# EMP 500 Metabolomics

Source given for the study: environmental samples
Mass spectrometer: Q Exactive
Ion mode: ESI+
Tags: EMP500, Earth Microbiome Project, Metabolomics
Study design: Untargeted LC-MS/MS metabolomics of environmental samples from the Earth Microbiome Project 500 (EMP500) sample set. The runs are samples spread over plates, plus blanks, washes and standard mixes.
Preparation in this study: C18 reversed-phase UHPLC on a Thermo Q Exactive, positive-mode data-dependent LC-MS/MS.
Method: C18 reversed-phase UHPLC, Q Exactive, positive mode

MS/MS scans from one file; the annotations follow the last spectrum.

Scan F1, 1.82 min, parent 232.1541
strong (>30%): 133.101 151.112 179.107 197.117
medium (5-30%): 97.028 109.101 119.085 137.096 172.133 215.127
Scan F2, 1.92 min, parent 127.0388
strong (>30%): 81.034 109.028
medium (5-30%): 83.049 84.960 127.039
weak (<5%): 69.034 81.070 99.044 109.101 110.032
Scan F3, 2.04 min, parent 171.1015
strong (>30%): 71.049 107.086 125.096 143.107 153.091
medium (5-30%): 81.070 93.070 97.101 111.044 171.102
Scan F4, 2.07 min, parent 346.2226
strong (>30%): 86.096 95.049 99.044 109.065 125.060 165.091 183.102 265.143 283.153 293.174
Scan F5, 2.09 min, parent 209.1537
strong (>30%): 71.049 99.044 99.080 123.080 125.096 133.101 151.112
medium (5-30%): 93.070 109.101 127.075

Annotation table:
F1 (232.1541): Composition C11H22NO4+; not identified further.
Assigned peaks: m/z 97.028 C5H5O2+ | m/z 109.101 C8H13+ | m/z 119.085 C9H11+ | m/z 133.101 C10H13+ loss of CH9NO4 | m/z 137.096 C9H13O+ loss of C2H9NO3 | m/z 151.112 C10H15O+ loss of CH7NO3 | m/z 172.133 C9H18NO2+ loss of C2H4O2 | m/z 179.107 C11H15O2+ loss of 2 H2O + NH3 | m/z 197.117 C11H17O3+ loss of H2O + NH3 | m/z 215.127 C11H19O4+ loss of NH3
F2 (127.0388): Composition C6H7O3+; not identified further.
Assigned peaks: m/z 69.034 C4H5O+ loss of C2H2O2 | m/z 81.034 C5H5O+ loss of CH2O2 | m/z 83.049 C5H7O+ loss of CO2 | m/z 109.028 C6H5O2+ loss of H2O | m/z 127.039 C6H7O3+ (precursor)
F3 (171.1015): Composition C9H15O3+; not identified further.
Assigned peaks: m/z 71.049 C4H7O+ | m/z 81.070 C6H9+ loss of C3H6O3 | m/z 93.070 C7H9+ loss of C2H6O3 | m/z 97.101 C7H13+ loss of C2H2O3 | m/z 107.086 C8H11+ loss of CH2O2 + H2O | m/z 111.044 C6H7O2+ loss of C3H8O | m/z 125.096 C8H13O+ loss of CH2O2 | m/z 143.107 C8H15O2+ loss of CO | m/z 153.091 C9H13O2+ loss of H2O | m/z 171.102 C9H15O3+ (precursor)
F4 (346.2226): Composition C17H32NO6+; not identified further.
Assigned peaks: m/z 95.049 C6H7O+ | m/z 99.044 C5H7O2+ | m/z 109.065 C7H9O+ | m/z 125.060 C7H9O2+ | m/z 165.091 C10H13O2+ | m/z 183.102 C10H15O3+ | m/z 265.143 C15H21O4+ loss of C2H11NO2 | m/z 283.153 C15H23O5+ loss of C2H9NO | m/z 293.174 C17H25O4+ loss of 2 H2O + NH3
F5 (209.1537): Composition C13H21O2+; not identified further.
Assigned peaks: m/z 71.049 C4H7O+ | m/z 93.070 C7H9+ | m/z 99.044 C5H7O2+ | m/z 99.080 C6H11O+ | m/z 109.101 C8H13+ | m/z 123.080 C8H11O+ loss of C5H10O | m/z 125.096 C8H13O+ loss of C5H8O | m/z 127.075 C7H11O2+ loss of C6H10 | m/z 133.101 C10H13+ loss of C3H8O2 | m/z 151.112 C10H15O+ loss of C3H6O
